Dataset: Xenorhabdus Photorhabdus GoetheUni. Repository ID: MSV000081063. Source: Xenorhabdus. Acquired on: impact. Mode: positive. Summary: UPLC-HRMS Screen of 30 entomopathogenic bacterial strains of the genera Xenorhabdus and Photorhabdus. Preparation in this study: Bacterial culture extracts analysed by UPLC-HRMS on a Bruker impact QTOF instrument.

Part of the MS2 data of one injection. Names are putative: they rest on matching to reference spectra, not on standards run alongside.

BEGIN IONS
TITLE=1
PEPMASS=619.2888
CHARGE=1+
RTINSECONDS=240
104.051 2
120.079 3
130.048 2
147.075 7 C5H11N2O3+
195.113 3
206.099 3
244.129 34
244.166 2
245.129 3
251.121 7
279.115 5
280.119 2
324.153 2
341.181 100
342.184 15
343.188 3
376.168 2
488.248 2
END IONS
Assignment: Ion C29H43N6O7S+, likely [M+H]+ of C29H42N6O7S; structure open.
Candidates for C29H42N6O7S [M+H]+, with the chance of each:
- CSCCC(N)C(=O)NC(Cc1ccccc1)C(=O)N1CCCC1C(=O)N1CCCC1C(=O)NC(CCC(N)=O)C(=O)O (in silico): 0.22
- not listed: 0.78

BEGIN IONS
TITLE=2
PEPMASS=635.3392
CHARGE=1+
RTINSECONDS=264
126.053 3
181.097 3
183.150 3
195.113 3
199.107 2
211.144 3
217.118 24
218.122 3
294.181 3
296.161 5 C19H22NO2+
314.171 100
315.174 14
316.176 2
341.185 2
391.233 5
419.229 7 C21H31N4O5+
427.255 7
617.330 5 C30H45N6O8+ (H2O lost)
635.339 7 precursor
END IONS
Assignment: Ion C30H47N6O9+, likely [M+H]+ of C30H46N6O9; structure open.
Candidates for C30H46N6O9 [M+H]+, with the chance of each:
- CC(C)CC(NC(=O)C1CCCN1C(=O)C1CCC(=O)N1)C(=O)N1CCCC1C(=O)N1CCCC1C(=O)NC(C(=O)O)C(C)O (in silico): 0.13
- CCC(C)C(NC(=O)C1CCCN1C(=O)C1CCC(=O)N1)C(=O)N1CCCC1C(=O)N1CCCC1C(=O)NC(C(=O)O)C(C)O (in silico): 0.03
- not listed: 0.84

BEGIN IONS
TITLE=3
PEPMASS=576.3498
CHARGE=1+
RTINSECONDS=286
110.070 44 C5H8N3+
116.069 24 C5H10NO2+
138.066 7 C6H8N3O+
178.134 14
183.149 50 C10H19N2O+
184.152 5
206.128 3
211.144 88
212.147 8
223.155 80
224.159 11
229.154 10
251.150 100
252.154 13
324.227 6
326.207 66
327.210 11
433.292 4
439.293 5
461.287 19
462.291 5
576.351 66 precursor
END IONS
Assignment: Ion C28H46N7O6+, likely [M+H]+ of C28H45N7O6; structure open.
Candidates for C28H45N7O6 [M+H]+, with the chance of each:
- CC(C)CC(NC(=O)C1CCCN1C(=O)C(CC(C)C)NC(=O)C(N)Cc1cnc[nH]1)C(=O)N1CCCC1C(=O)O: 0.13
- CCC(C)C(NC(=O)C1CCCN1C(=O)C(NC(=O)C(N)Cc1cnc[nH]1)C(C)CC)C(=O)N1CCCC1C(=O)O (in silico): 0.04
- CCC(C)C(NC(=O)C(N)Cc1cnc[nH]1)C(=O)N1CCCC1C(=O)NC(CC(C)C)C(=O)N1CCCC1C(=O)O (in silico): 0.03
- not listed: 0.80

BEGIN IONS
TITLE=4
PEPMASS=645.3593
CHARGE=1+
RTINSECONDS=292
120.080 5 C8H10N+
126.053 4
147.075 3
171.150 3
183.150 3
195.112 4 C10H15N2O2+
199.145 4
211.146 3
217.132 7 C13H17N2O+
229.156 3
245.128 8
253.117 4
296.198 4
343.197 3
350.172 14 C22H24NO3+
351.176 6
360.191 3
447.225 100 C22H31N4O6+
448.227 23
449.233 5
548.917 5
645.360 3 precursor
END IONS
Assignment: Ion C32H49N6O8+, likely [M+H]+ of C32H48N6O8; structure open.
Candidates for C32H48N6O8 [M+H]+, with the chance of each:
- CC(C)C(N)C(=O)NC(C(=O)N1CCCC1C(=O)N1CCCC1C(=O)NC(Cc1ccccc1)C(=O)NC(CO)C(=O)O)C(C)C (in silico): 0.09
- CCC(N)C(=O)NC(C(=O)N1CCCC1C(=O)N1CCCC1C(=O)NC(Cc1ccccc1)C(=O)NC(CO)C(=O)O)C(C)CC (in silico): 0.05
- not listed: 0.86

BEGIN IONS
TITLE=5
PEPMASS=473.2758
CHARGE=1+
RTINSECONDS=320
120.080 4 C8H10N+
183.149 3
217.133 23 C13H17N2O+
218.136 3
229.154 100
230.158 10
245.128 9
376.223 5
473.276 4 precursor
END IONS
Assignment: Ion C25H37N4O5+, likely [M+H]+ of C25H36N4O5; structure open.
Candidates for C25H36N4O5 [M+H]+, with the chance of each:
- CCC(C)C(NC(=O)C1CCCN1C(=O)C(Cc1ccccc1)NC(=O)C1CCCN1)C(=O)O (in silico): 0.19
- CC(C)CC(NC(=O)C1CCCN1C(=O)C(Cc1ccccc1)NC(=O)C1CCCN1)C(=O)O (in silico): 0.03
- not listed: 0.78

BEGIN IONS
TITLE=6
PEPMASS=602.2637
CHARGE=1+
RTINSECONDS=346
116.069 39 C5H10NO2+
120.079 6 C8H10N+
167.082 10
215.085 5
217.133 100
218.137 11
229.155 6
243.079 5
245.129 45
246.130 6
257.096 5
263.139 12
312.137 4
340.132 46
341.135 8
360.191 42
361.195 7
459.205 20
460.211 4
487.201 16
488.205 4
602.264 5 precursor
END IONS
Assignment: Ion C29H40N5O7S+, likely [M+H]+ of C29H39N5O7S; structure open.
Candidates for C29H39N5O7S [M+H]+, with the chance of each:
- CSCCC(NC(=O)C1CCC(=O)N1)C(=O)N1CCCC1C(=O)NC(Cc1ccccc1)C(=O)N1CCCC1C(=O)O (in silico): 0.21
- not listed: 0.79

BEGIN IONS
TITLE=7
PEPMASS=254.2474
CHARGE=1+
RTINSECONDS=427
95.083 3
96.079 11 C6H10N+
97.086 12
98.094 5 C6H12N+
108.079 2
110.095 25 C7H12N+
122.095 4 C8H12N+
123.103 3
124.111 7 C8H14N+
208.205 2
236.237 100 C16H30N+ (H2O lost)
237.241 17
254.247 29 precursor
END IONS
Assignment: The ion is C16H32NO+.

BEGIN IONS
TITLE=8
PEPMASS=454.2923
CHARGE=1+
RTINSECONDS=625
95.085 3
119.084 17 C9H11+
123.114 3
135.115 3
155.011 6
206.191 3
216.062 6
239.234 3
257.163 3
268.226 3
276.237 3
282.278 6 C18H36NO+
286.253 3
308.255 4 C19H34NO2+
313.273 100 C19H37O3+
314.279 19
369.215 3
371.162 11
398.364 3
438.335 3
438.391 3
454.293 4 precursor
END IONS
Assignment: Fragments are those of a lysophosphatidylethanolamine. Mass fits LPE 16:0, C21H44NO7P, as [M+H]+.

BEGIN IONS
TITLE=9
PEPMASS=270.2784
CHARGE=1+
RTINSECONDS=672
95.084 3
96.080 4 C6H10N+
98.094 5 C6H12N+
102.090 25 C5H12NO+
109.099 3
124.111 18 C8H14N+
125.115 3
130.063 2
137.092 3
158.154 94 C9H20NO+
159.157 5
182.095 2
214.218 4
230.186 3
234.222 9
235.207 7
235.229 3
246.184 2
250.216 2
252.232 12
253.234 3
270.279 100 precursor
END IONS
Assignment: Ion C17H36NO+, likely [M+H]+ of C17H35NO; structure open.

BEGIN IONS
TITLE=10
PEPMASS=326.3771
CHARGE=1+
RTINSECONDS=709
105.069 1
184.204 2 C12H26N+
184.888 1
186.221 18 C12H28N+
187.225 2
326.377 100 precursor
END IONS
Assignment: [M]+ of C22H48N: Didecyl-dimethylammonium, CCCCCCCCCC[N+](C)(C)CCCCCCCCCC, or an isomer much like it. Class: Organonitrogen compounds.
Candidates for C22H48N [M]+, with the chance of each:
- Didecyl-dimethylammonium, CCCCCCCCCC[N+](C)(C)CCCCCCCCCC: 0.96
- not listed: 0.04

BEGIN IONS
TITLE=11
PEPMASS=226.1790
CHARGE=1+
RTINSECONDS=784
95.048 7 C6H7O+
95.084 100 C7H11+
96.935 10
97.063 17 C6H9O+
97.099 12 C7H13+
105.042 5
105.070 13 C8H9+
106.064 6 C7H8N+
107.083 18 C8H11+
109.100 28 C8H13+
111.079 9 C7H11O+
114.947 8
116.060 6
117.069 7 C9H9+
119.083 6 C9H11+
121.100 10 C9H13+
123.080 6 C8H11O+
131.083 11 C10H11+ (C3H13NO2 lost)
137.963 10
145.097 6
165.054 5
173.134 8
END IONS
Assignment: The ion is C13H24NO2+.

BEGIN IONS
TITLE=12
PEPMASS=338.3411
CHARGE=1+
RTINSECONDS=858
95.084 60 C7H11+
97.063 42
97.099 100 C7H13+
100.074 51 C5H10NO+
107.084 32 C8H11+
109.099 32 C8H13+
111.079 36
111.115 44 C8H15+
114.090 48 C6H12NO+
121.100 38 C9H13+
123.116 17 C9H15+
125.094 23 C8H13O+
125.131 16
128.106 28 C7H14NO+
135.115 45 C10H15+
139.110 15 C9H15O+
142.122 15 C8H16NO+
149.131 23 C11H17+
163.148 14 C12H19+
303.303 27 C22H39+ (H2O + NH3 lost)
321.314 32 C22H41O+ (NH3 lost)
338.341 69 precursor
END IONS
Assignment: Level 3: C22H43NO | [M+H]+ | FA 22:1 amide or isomer.
